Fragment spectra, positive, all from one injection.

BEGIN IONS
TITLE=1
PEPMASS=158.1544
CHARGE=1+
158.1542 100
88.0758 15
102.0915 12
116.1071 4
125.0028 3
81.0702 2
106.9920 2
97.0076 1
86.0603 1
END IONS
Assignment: C9H20NO+; most likely C9H19NO as [M+H]+. No structure assigned. tR 3.9 min.
Candidates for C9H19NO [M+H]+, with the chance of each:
- Nonanamide, CCCCCCCCC(N)=O 30%
- other 70%
Peaks:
- 158.1542: C9H20NO+ precursor
- 116.1071: C6H14NO+ (loss of C3H6)
- 102.0915: C5H12NO+ (loss of C4H8)
- 88.0758: C4H10NO+ (loss of C5H10)
- 86.0603: C4H8NO+ (loss of C5H12)
- 81.0702: C6H9+ (loss of C3H11NO)

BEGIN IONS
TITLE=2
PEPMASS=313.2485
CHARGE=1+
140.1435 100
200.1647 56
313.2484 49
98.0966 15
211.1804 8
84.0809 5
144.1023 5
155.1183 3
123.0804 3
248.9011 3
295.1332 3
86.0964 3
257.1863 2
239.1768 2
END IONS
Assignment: Ion formula C17H33N2O3+; adduct and structure open. Likely class: Carboxylic acids and derivatives. tR 3.9 min.
Peaks:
- 313.2484: C17H33N2O3+ precursor
- 211.1804: C12H23N2O+ (loss of C5H10O2)
- 200.1647: C11H22NO2+ (loss of C6H11NO)
- 144.1023: C7H14NO2+ (loss of C10H19NO)
- 140.1435: C9H18N+ (loss of C8H15NO3)
- 98.0966: C6H12N+
- 84.0809: C5H10N+

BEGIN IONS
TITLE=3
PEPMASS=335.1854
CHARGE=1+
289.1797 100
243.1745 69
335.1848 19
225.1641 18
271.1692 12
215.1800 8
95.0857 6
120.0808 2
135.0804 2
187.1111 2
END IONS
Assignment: C19H27O5+; most likely C19H26O5 as [M+H]+. No structure assigned. tR 3.9 min.
Peaks:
- 335.1848: C19H27O5+ precursor
- 289.1797: C18H25O3+ (loss of CH2O2)
- 271.1692: C18H23O2+ (loss of CH2O2 + H2O)
- 243.1745: C17H23O+ (loss of C2H4O4)
- 225.1641: C17H21+ (loss of C2H6O5)
- 215.1800: C16H23+ (loss of C3H4O5)
- 95.0857: C7H11+

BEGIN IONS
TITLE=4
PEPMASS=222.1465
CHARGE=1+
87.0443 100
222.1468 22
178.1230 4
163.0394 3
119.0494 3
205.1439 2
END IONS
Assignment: No confident match or formula. tR 3.6 min.

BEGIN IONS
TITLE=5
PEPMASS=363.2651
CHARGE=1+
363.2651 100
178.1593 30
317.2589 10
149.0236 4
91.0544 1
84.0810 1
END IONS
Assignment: Ion formula C21H35N2O3+; adduct and structure open. tR 3.7 min.
Peaks:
- 363.2651: C21H35N2O3+ precursor
- 317.2589: C20H33N2O+ (loss of CH2O2)
- 178.1593: C12H20N+ (loss of C9H15NO3)
- 149.0236: C8H5O3+
- 91.0544: C7H7+

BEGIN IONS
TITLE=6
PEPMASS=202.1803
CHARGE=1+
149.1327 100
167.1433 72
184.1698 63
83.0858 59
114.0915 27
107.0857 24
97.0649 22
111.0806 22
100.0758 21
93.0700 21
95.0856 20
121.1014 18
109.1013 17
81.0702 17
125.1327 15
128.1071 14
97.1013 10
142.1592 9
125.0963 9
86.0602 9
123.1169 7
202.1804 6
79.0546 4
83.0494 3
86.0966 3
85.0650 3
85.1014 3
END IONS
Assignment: Ion formula C11H24NO2+; adduct and structure open. tR 3.9 min.
Peaks:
- 202.1804: C11H24NO2+ precursor
- 184.1698: C11H22NO+ (loss of H2O)
- 167.1433: C11H19O+ (loss of H2O + NH3)
- 149.1327: C11H17+ (loss of 2 H2O + NH3)
- 142.1592: C9H20N+ (loss of C2H4O2)
- 128.1071: C7H14NO+ (loss of C4H10O)
- 125.1327: C9H17+ (loss of C2H7NO2)
- 125.0963: C8H13O+ (loss of C3H11NO)
- 123.1169: C9H15+ (loss of C2H9NO2)
- 121.1014: C9H13+ (loss of C2H11NO2)
- 114.0915: C6H12NO+ (loss of C5H12O)
- 111.0806: C7H11O+ (loss of C4H13NO)
- 109.1013: C8H13+ (loss of C3H11NO2)
- 107.0857: C8H11+ (loss of C3H13NO2)
- 100.0758: C5H10NO+ (loss of C6H14O)
- 97.1013: C7H13+ (loss of C4H11NO2)
- 97.0649: C6H9O+ (loss of C5H15NO)
- 95.0856: C7H11+ (loss of C4H13NO2)
- 93.0700: C7H9+ (loss of C4H15NO2)
- 86.0602: C4H8NO+ (loss of C7H16O)
- 83.0858: C6H11+ (loss of C5H13NO2)
- 81.0702: C6H9+ (loss of C5H15NO2)

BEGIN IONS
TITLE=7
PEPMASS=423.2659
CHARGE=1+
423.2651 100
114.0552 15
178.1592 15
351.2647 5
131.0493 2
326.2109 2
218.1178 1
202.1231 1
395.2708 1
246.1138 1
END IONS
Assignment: Ion formula C26H35N2O3+; adduct and structure open. Likely class: Carboxylic acids and derivatives. tR 3.9 min.
Peaks:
- 423.2651: C26H35N2O3+ precursor
- 395.2708: C25H35N2O2+ (loss of CO)
- 326.2109: C21H28NO2+ (loss of C5H7NO)
- 218.1178: C13H16NO2+
- 202.1231: C13H16NO+
- 178.1592: C12H20N+
- 131.0493: C9H7O+
- 114.0552: C5H8NO2+

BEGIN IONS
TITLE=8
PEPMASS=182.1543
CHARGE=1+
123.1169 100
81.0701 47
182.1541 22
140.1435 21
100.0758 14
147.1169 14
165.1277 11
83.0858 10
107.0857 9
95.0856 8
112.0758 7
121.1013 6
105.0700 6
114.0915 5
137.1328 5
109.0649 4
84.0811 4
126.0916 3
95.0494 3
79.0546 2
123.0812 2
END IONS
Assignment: Ion formula C11H20NO+; adduct and structure open. tR 3.6 min.
Peaks:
- 182.1541: C11H20NO+ precursor
- 165.1277: C11H17O+ (loss of NH3)
- 147.1169: C11H15+ (loss of H2O + NH3)
- 140.1435: C9H18N+ (loss of C2H2O)
- 137.1328: C10H17+ (loss of CH3NO)
- 123.1169: C9H15+ (loss of C2H5NO)
- 121.1013: C9H13+ (loss of C2H7NO)
- 114.0915: C6H12NO+ (loss of C5H8)
- 112.0758: C6H10NO+ (loss of C5H10)
- 109.0649: C7H9O+ (loss of C4H11N)
- 107.0857: C8H11+ (loss of C3H9NO)
- 105.0700: C8H9+ (loss of C3H11NO)
- 100.0758: C5H10NO+ (loss of C6H10)
- 95.0856: C7H11+ (loss of C4H9NO)
- 83.0858: C6H11+ (loss of C5H9NO)
- 81.0701: C6H9+ (loss of C5H11NO)

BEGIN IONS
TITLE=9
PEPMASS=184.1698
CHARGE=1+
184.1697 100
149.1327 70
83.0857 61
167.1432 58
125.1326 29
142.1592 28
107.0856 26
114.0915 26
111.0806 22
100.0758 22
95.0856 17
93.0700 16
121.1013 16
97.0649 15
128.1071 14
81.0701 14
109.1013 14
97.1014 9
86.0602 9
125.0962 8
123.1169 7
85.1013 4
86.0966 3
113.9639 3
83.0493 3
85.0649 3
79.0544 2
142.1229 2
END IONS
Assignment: Ion formula C11H22NO+; adduct and structure open. May be an in-source fragment of scan 6. tR 3.9 min.
Peaks:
- 184.1697: C11H22NO+ precursor
- 167.1432: C11H19O+ (loss of NH3)
- 149.1327: C11H17+ (loss of H2O + NH3)
- 142.1592: C9H20N+ (loss of C2H2O)
- 128.1071: C7H14NO+ (loss of C4H8)
- 125.1326: C9H17+ (loss of C2H5NO)
- 125.0962: C8H13O+ (loss of C3H9N)
- 123.1169: C9H15+ (loss of C2H7NO)
- 121.1013: C9H13+ (loss of C2H9NO)
- 114.0915: C6H12NO+ (loss of C5H10)
- 111.0806: C7H11O+ (loss of C4H11N)
- 109.1013: C8H13+ (loss of C3H9NO)
- 107.0856: C8H11+ (loss of C3H11NO)
- 100.0758: C5H10NO+ (loss of C6H12)
- 97.1014: C7H13+ (loss of C4H9NO)
- 97.0649: C6H9O+ (loss of C5H13N)
- 95.0856: C7H11+ (loss of C4H11NO)
- 93.0700: C7H9+ (loss of C4H13NO)
- 86.0966: C5H12N+ (loss of C6H10O)
- 86.0602: C4H8NO+ (loss of C7H14)
- 85.1013: C6H13+ (loss of C5H9NO)
- 83.0857: C6H11+ (loss of C5H11NO)
- 81.0701: C6H9+ (loss of C5H13NO)

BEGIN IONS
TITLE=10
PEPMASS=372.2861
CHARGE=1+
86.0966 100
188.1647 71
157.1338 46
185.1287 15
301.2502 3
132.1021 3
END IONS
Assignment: C19H38N3O4+; most likely C19H37N3O4 as [M+H]+. No structure assigned. Likely class: Polypeptides. tR 3.7 min.
Peaks:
- 188.1647: C10H22NO2+ (loss of C9H16N2O2)
- 185.1287: C9H17N2O2+ (loss of C10H21NO2)
- 157.1338: C8H17N2O+
- 86.0966: C5H12N+

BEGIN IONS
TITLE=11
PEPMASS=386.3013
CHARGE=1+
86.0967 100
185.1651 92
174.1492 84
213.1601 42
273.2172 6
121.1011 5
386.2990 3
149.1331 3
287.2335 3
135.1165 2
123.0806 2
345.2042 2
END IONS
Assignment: Ion formula C23H41NNaO2+; adduct and structure open. Likely class: Benzene and substituted derivatives. This ion alone may not settle the call. tR 3.7 min.
Peaks:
- 386.2990: C23H41NNaO2+ precursor
- 174.1492: C9H20NO2+
- 121.1011: C9H13+
- 86.0967: C5H12N+

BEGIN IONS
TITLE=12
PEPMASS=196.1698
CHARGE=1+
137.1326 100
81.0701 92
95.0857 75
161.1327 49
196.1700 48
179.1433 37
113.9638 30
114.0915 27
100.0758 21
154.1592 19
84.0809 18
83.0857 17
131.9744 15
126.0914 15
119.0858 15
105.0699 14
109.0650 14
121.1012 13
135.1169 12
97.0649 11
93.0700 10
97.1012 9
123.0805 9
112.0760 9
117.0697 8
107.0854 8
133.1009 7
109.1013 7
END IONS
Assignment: Ion formula C12H22NO+; adduct and structure open. tR 3.6 min.
Peaks:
- 196.1700: C12H22NO+ precursor
- 179.1433: C12H19O+ (loss of NH3)
- 161.1327: C12H17+ (loss of H2O + NH3)
- 154.1592: C10H20N+ (loss of C2H2O)
- 137.1326: C10H17+ (loss of C2H5NO)
- 135.1169: C10H15+ (loss of C2H7NO)
- 133.1009: C10H13+ (loss of C2H9NO)
- 126.0914: C7H12NO+ (loss of C5H10)
- 123.0805: C8H11O+ (loss of C4H11N)
- 121.1012: C9H13+ (loss of C3H9NO)
- 119.0858: C9H11+ (loss of C3H11NO)
- 114.0915: C6H12NO+ (loss of C6H10)
- 112.0760: C6H10NO+ (loss of C6H12)
- 109.1013: C8H13+ (loss of C4H9NO)
- 109.0650: C7H9O+ (loss of C5H13N)
- 107.0854: C8H11+ (loss of C4H11NO)
- 105.0699: C8H9+ (loss of C4H13NO)
- 100.0758: C5H10NO+ (loss of C7H12)
- 97.1012: C7H13+ (loss of C5H9NO)
- 97.0649: C6H9O+ (loss of C6H13N)
- 95.0857: C7H11+ (loss of C5H11NO)
- 93.0700: C7H9+ (loss of C5H13NO)
- 84.0809: C5H10N+ (loss of C7H12O)
- 83.0857: C6H11+ (loss of C6H11NO)
- 81.0701: C6H9+ (loss of C6H13NO)

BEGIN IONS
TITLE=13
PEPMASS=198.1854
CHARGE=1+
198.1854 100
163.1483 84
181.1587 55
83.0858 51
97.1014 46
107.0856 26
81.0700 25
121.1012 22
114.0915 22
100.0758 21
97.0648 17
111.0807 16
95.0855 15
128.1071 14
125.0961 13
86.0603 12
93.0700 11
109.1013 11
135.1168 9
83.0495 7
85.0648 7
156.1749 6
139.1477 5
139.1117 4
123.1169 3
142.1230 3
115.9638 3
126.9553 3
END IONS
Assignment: Level 3: related to the [M+H-H2O]+ ion of 3-hydroxylauric acid, CCCCCCCCCC(O)CC(=O)O, with +HN -O (-0.9840 Da). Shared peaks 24, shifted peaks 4. Ion formula C12H24NO+. Suggests O replaced by NH (such as acid to amide). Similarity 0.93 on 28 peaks. tR 3.7 min.
Peaks:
- 198.1854: C12H24NO+ precursor
- 181.1587: C12H21O+ (loss of NH3)
- 163.1483: C12H19+ (loss of H2O + NH3)
- 142.1230: C8H16NO+ (loss of C4H8)
- 139.1477: C10H19+ (loss of C2H5NO)
- 139.1117: C9H15O+ (loss of C3H9N)
- 135.1168: C10H15+ (loss of C2H9NO)
- 128.1071: C7H14NO+ (loss of C5H10)
- 125.0961: C8H13O+ (loss of C4H11N)
- 123.1169: C9H15+ (loss of C3H9NO)
- 121.1012: C9H13+ (loss of C3H11NO)
- 114.0915: C6H12NO+ (loss of C6H12)
- 111.0807: C7H11O+ (loss of C5H13N)
- 109.1013: C8H13+ (loss of C4H11NO)
- 107.0856: C8H11+ (loss of C4H13NO)
- 100.0758: C5H10NO+ (loss of C7H14)
- 97.1014: C7H13+ (loss of C5H11NO)
- 97.0648: C6H9O+ (loss of C6H15N)
- 95.0855: C7H11+ (loss of C5H13NO)
- 93.0700: C7H9+ (loss of C5H15NO)
- 86.0603: C4H8NO+ (loss of C8H16)
- 85.0648: C5H9O+ (loss of C7H15N)
- 83.0858: C6H11+ (loss of C6H13NO)
- 83.0495: C5H7O+ (loss of C7H17N)
- 81.0700: C6H9+ (loss of C6H15NO)

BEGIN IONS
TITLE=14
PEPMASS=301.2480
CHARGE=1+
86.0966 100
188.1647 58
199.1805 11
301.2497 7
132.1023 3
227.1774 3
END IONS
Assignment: C16H33N2O3+; most likely C16H32N2O3 as [M+H]+. No structure assigned. tR 3.7 min.
Candidates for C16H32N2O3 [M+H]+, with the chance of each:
- CCCCOC(=O)C(CC(C)C)NC(=O)C(N)CC(C)C (in silico) 15%
- other 85%
Peaks:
- 301.2497: C16H33N2O3+ precursor
- 199.1805: C11H23N2O+ (loss of C5H10O2)
- 188.1647: C10H22NO2+ (loss of C6H11NO)
- 86.0966: C5H12N+

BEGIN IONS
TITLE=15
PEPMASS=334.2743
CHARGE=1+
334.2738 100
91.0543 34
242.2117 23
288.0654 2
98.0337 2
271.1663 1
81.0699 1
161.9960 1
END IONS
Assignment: C21H36NO2+; most likely C21H36NO2 as [M]+. No structure assigned. tR 3.9 min.
Candidates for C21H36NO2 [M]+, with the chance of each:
- C[N+](C)(CCCCCCCCCCCC(=O)O)Cc1ccccc1 (in silico) 23%
- other 77%
Peaks:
- 334.2738: C21H36NO2+ precursor
- 242.2117: C14H28NO2+ (loss of C7H8)
- 91.0543: C7H7+

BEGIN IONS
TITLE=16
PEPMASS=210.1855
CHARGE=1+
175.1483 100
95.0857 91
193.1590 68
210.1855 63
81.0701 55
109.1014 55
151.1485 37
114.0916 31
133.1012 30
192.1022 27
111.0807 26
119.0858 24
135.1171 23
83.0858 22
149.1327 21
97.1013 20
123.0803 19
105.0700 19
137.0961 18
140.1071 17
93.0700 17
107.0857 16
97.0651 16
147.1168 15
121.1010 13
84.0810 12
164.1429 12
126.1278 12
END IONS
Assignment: Ion formula C13H24NO+; adduct and structure open. tR 3.8 min.
Peaks:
- 210.1855: C13H24NO+ precursor
- 193.1590: C13H21O+ (loss of NH3)
- 175.1483: C13H19+ (loss of H2O + NH3)
- 164.1429: C11H18N+ (loss of C2H6O)
- 151.1485: C11H19+ (loss of C2H5NO)
- 149.1327: C11H17+ (loss of C2H7NO)
- 147.1168: C11H15+ (loss of C2H9NO)
- 140.1071: C8H14NO+ (loss of C5H10)
- 137.0961: C9H13O+ (loss of C4H11N)
- 135.1171: C10H15+ (loss of C3H9NO)
- 133.1012: C10H13+ (loss of C3H11NO)
- 126.1278: C8H16N+ (loss of C5H8O)
- 123.0803: C8H11O+ (loss of C5H13N)
- 121.1010: C9H13+ (loss of C4H11NO)
- 114.0916: C6H12NO+ (loss of C7H12)
- 111.0807: C7H11O+ (loss of C6H13N)
- 109.1014: C8H13+ (loss of C5H11NO)
- 107.0857: C8H11+ (loss of C5H13NO)
- 105.0700: C8H9+ (loss of C5H15NO)
- 97.1013: C7H13+ (loss of C6H11NO)
- 97.0651: C6H9O+ (loss of C7H15N)
- 95.0857: C7H11+ (loss of C6H13NO)
- 93.0700: C7H9+ (loss of C6H15NO)
- 84.0810: C5H10N+ (loss of C8H14O)
- 83.0858: C6H11+ (loss of C7H13NO)
- 81.0701: C6H9+ (loss of C7H15NO)

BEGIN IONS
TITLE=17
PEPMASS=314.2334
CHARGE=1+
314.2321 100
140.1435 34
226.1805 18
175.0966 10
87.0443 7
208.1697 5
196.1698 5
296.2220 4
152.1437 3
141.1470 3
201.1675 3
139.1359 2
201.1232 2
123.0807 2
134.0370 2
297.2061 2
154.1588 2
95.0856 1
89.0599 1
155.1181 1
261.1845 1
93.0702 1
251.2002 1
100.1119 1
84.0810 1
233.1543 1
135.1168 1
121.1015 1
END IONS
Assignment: Tentative composition C17H32NO4+. tR 3.8 min.
Peaks:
- 314.2321: C17H32NO4+ precursor
- 297.2061: C17H29O4+ (loss of NH3)
- 296.2220: C17H30NO3+ (loss of H2O)
- 226.1805: C13H24NO2+ (loss of C4H8O2)
- 208.1697: C13H22NO+ (loss of C4H10O3)
- 196.1698: C12H22NO+ (loss of C5H10O3)
- 175.0966: C8H15O4+ (loss of C9H17N)
- 154.1588: C10H20N+ (loss of C7H12O4)
- 152.1437: C10H18N+ (loss of C7H14O4)
- 140.1435: C9H18N+ (loss of C8H14O4)
- 123.0807: C8H11O+ (loss of C9H21NO3)
- 87.0443: C4H7O2+

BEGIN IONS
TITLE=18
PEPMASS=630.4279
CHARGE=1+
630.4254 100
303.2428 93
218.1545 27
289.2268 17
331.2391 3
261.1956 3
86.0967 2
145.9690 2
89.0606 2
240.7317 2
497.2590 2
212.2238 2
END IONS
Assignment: No annotation. tR 3.6 min.

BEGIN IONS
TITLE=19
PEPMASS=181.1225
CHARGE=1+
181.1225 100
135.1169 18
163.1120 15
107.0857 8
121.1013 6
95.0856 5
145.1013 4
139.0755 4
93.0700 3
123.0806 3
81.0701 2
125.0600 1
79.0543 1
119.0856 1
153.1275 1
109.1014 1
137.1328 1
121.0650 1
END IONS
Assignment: Level 2: Dihydroactinidiolide | C11H16O2 | [M+H]+ | CC1(C)CCCC2(C)OC(=O)C=C12. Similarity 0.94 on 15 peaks. tR 3.9 min.
Peaks:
- 181.1225: C11H17O2+ precursor
- 163.1120: C11H15O+ (loss of H2O)
- 153.1275: C10H17O+ (loss of CO)
- 145.1013: C11H13+ (loss of 2 H2O)
- 139.0755: C8H11O2+ (loss of C3H6)
- 137.1328: C10H17+ (loss of CO2)
- 135.1169: C10H15+ (loss of CH2O2)
- 125.0600: C7H9O2+ (loss of C4H8)
- 123.0806: C8H11O+ (loss of C3H6O)
- 121.1013: C9H13+ (loss of C2H4O2)
- 119.0856: C9H11+ (loss of C2H6O2)
- 109.1014: C8H13+ (loss of C3H4O2)
- 107.0857: C8H11+ (loss of C3H6O2)
- 95.0856: C7H11+ (loss of C4H6O2)
- 93.0700: C7H9+ (loss of C4H8O2)
- 81.0701: C6H9+ (loss of C5H8O2)

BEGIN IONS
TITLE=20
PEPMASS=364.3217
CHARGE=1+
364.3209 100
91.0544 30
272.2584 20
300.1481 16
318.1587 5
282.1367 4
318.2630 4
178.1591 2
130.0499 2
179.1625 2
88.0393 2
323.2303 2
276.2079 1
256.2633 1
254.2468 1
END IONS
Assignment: Ion formula C23H42NO2+; adduct and structure open. Likely class: Benzene and substituted derivatives. tR 3.7 min.
Candidates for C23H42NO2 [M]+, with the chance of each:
- benzoxonium chloride, CCCCCCCCCCCC[N+](CCO)(CCO)Cc1ccccc1 30%
- other 70%
Peaks:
- 364.3209: C23H42NO2+ precursor
- 272.2584: C16H34NO2+ (loss of C7H8)
- 178.1591: C12H20N+ (loss of C11H22O2)
- 91.0544: C7H7+
- 88.0393: C3H6NO2+

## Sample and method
Organism: Amycolatopsis
MS platform: Q-Exactive
Preparation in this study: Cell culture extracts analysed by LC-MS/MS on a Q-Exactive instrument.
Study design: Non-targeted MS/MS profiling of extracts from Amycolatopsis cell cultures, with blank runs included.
This injection: material: cell culture extract; method: Q-Exactive LC-MS/MS
Title: Amycolatopsis Extracts
MassIVE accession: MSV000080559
